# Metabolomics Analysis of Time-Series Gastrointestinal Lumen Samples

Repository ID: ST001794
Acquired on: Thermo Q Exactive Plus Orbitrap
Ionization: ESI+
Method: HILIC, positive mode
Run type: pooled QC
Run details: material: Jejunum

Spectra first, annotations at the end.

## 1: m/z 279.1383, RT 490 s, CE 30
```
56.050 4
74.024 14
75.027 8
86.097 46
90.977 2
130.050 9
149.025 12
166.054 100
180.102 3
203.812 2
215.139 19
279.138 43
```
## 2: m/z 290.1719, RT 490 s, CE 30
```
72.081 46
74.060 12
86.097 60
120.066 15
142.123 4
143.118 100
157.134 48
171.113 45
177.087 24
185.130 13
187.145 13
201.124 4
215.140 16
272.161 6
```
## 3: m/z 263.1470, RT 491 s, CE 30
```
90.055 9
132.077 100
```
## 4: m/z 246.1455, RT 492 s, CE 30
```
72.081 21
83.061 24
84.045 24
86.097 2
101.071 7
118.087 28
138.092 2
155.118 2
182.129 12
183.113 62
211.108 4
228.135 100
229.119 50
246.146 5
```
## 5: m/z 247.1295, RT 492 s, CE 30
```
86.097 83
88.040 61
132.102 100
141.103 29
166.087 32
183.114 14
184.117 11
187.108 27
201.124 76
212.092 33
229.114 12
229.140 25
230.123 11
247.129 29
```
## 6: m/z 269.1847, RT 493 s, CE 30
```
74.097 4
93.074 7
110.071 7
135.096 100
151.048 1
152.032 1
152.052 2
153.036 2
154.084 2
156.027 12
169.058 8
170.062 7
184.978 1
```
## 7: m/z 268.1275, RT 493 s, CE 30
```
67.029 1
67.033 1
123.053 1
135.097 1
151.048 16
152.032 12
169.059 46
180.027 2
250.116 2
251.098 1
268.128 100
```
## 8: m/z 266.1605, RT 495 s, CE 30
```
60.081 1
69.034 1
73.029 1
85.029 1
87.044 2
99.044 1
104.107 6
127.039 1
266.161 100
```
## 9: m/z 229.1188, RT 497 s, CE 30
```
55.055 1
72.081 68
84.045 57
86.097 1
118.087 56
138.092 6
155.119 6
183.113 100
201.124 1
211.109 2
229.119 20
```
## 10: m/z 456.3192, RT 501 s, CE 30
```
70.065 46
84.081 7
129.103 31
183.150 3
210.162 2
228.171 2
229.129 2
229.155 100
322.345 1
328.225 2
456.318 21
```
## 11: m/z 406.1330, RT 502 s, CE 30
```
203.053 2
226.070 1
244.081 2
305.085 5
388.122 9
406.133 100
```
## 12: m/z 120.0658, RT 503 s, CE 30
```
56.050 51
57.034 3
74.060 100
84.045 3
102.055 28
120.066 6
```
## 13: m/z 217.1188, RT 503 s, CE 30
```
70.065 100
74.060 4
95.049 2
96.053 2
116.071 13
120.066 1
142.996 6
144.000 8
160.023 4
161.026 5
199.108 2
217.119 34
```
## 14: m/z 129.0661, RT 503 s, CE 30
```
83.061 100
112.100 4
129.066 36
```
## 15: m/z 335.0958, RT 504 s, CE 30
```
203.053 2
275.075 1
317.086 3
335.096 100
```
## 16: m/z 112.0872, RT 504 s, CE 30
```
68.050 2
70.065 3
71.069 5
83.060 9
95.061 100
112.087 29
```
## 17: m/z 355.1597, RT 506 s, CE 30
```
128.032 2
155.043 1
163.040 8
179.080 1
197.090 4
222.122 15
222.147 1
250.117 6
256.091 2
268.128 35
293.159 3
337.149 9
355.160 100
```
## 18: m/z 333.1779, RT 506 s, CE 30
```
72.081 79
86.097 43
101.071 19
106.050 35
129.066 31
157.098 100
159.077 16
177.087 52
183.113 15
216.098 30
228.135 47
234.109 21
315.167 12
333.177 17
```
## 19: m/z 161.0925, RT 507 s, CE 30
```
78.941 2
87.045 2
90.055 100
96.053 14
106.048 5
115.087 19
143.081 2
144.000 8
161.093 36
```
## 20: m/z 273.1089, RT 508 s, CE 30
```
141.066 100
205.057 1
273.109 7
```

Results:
1 (279.1383): Ion C11H23N2O4S+, likely [M+H]+ of C11H22N2O4S; structure open.
Candidates for C11H22N2O4S [M+H]+, with the chance of each: Ile-Met(O), CCC(C)C(N)C(=O)NC(CC[S+](C)[O-])C(=O)O (28%); CC(C)CC(N)C(=O)NC(CCS(C)=O)C(=O)O (18%); not listed (54%)
2 (290.1719): Ion C12H24N3O5+, likely [M+H]+ of C12H23N3O5; structure open.
3 (263.1470): Ion formula C8H19N6O4+; adduct and structure open. Likely class: Carboxylic acids and derivatives.
4 (246.1455): Ion C10H20N3O4+, likely [M+H]+ of C10H19N3O4; structure open.
Candidates for C10H19N3O4 [M+H]+, with the chance of each: Glutaminyl-Valine, CC(C)C(NC(=O)C(N)CCC(N)=O)C(=O)O (24%); not listed (76%)
5 (247.1295): Level 3: C10H18N2O5 | [M+H]+ | aspartylleucine or isomer | CC(C)CC(NC(=O)C(N)CC(=O)O)C(=O)O
6 (269.1847): Not annotated.
7 (268.1275): Ion C10H19N3NaO4+, likely [M+Na]+ of C10H19N3O4; structure open.
Candidates for C10H19N3O4 [M+Na]+, with the chance of each: H-Val-Gln-OH, CC(C)C(N)C(=O)NC(CCC(N)=O)C(=O)O (29%); Glutaminyl-Valine, CC(C)C(NC(=O)C(N)CCC(N)=O)C(=O)O (6%); not listed (65%)
8 (266.1605): Ion formula C11H24NO6+; adduct and structure open. Likely class: Organooxygen compounds.
9 (229.1188): Ion formula C10H17N2O4+; adduct and structure open.
10 (456.3192): Ion formula C22H42N5O5+; adduct and structure open.
11 (406.1330): [M+Na]+, C14H25NO11, CC(=O)NC1C(O)OC(CO)C(OC2OC(CO)C(O)C(O)C2O)C1O, Gal.beta.1-4GlcNAc [level 2] Isomers are not excluded.
12 (120.0658): Ion C4H10NO3+, likely [M+H]+ of C4H9NO3; structure open. Likely class: Carboxylic acids and derivatives.
Candidates for C4H9NO3 [M+H]+, with the chance of each: threonine, CC(O)C(N)C(=O)O (16%); not listed (84%)
13 (217.1188): Ion C9H17N2O4+, likely [M+H]+ of C9H16N2O4; structure open. Likely class: Carboxylic acids and derivatives.
Candidates for C9H16N2O4 [M+H]+, with the chance of each: prolylthreonine, CC(O)C(NC(=O)C1CCCN1)C(=O)O (47%); H-thr-pro-oh, CC(O)C(N)C(=O)N1CCCC1C(=O)O (4%); not listed (49%)
14 (129.0661): Ion C5H9N2O2+, likely [M+H]+ of C5H8N2O2; structure open.
Candidates for C5H8N2O2 [M+H]+, with the chance of each: 3-methyl-4,5-dihydro-1H-pyrazole-5-carboxylic acid, CC1=NNC(C(=O)O)C1 (15%); 1,2,5,6-tetrahydropyrimidine-6-carboxylic acid, O=C(O)C1CC=NCN1 (5%); 1,4,5,6-tetrahydropyridazine-6-carboxylic acid, O=C(O)C1CCC=NN1 (4%); 2-methyl-4,5-dihydro-1H-imidazole-5-carboxylic acid, CC1=NCC(C(=O)O)N1 (3%); not listed (73%)
15 (335.0958): Ion C11H20NaO10+, likely [M+Na]+ of C11H20O10; structure open.
Candidates for C11H20O10 [M+Na]+, with the chance of each: Gaxilose, O=CC(O)C(O)C(CO)OC1OC(CO)C(O)C(O)C1O (25%); Galactose-beta-1,4-xylose, OCC1OC(OC2COC(O)C(O)C2O)C(O)C(O)C1O (10%); O=CC(O)C(O)C(O)COC1OC(CO)C(O)C(O)C1O (6%); 2-O-b-Galactopyranosyl-xylose, OCC1OC(OC2C(O)OCC(O)C2O)C(O)C(O)C1O (5%); beta-Gal-(1->3)-Ara, OCC1OC(OC2C(O)COC(O)C2O)C(O)C(O)C1O (5%); not listed (49%)
16 (112.0872): Ion formula C5H10N3+; adduct and structure open.
17 (355.1597): Ion C13H24N4NaO6+, likely [M+Na]+ of C13H24N4O6; structure open.
Candidates for C13H24N4O6 [M+Na]+, with the chance of each: CC(NC(=O)CNC(=O)C(N)C(C)C)C(=O)NC(CO)C(=O)O (in silico) (13%); not listed (87%)
18 (333.1779): Ion C13H25N4O6+, likely [M+H]+ of C13H24N4O6; structure open.
Candidates for C13H24N4O6 [M+H]+, with the chance of each: CC(NC(=O)CNC(=O)C(N)C(C)C)C(=O)NC(CO)C(=O)O (in silico) (22%); not listed (78%)
19 (161.0925): alanyl-L-alanine, C6H12N2O3, [M+H]+, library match (level 2). SMILES CC(N)C(O)=NC(C)C(=O)O
20 (273.1089): Ion formula C11H17N2O6+; adduct and structure open.
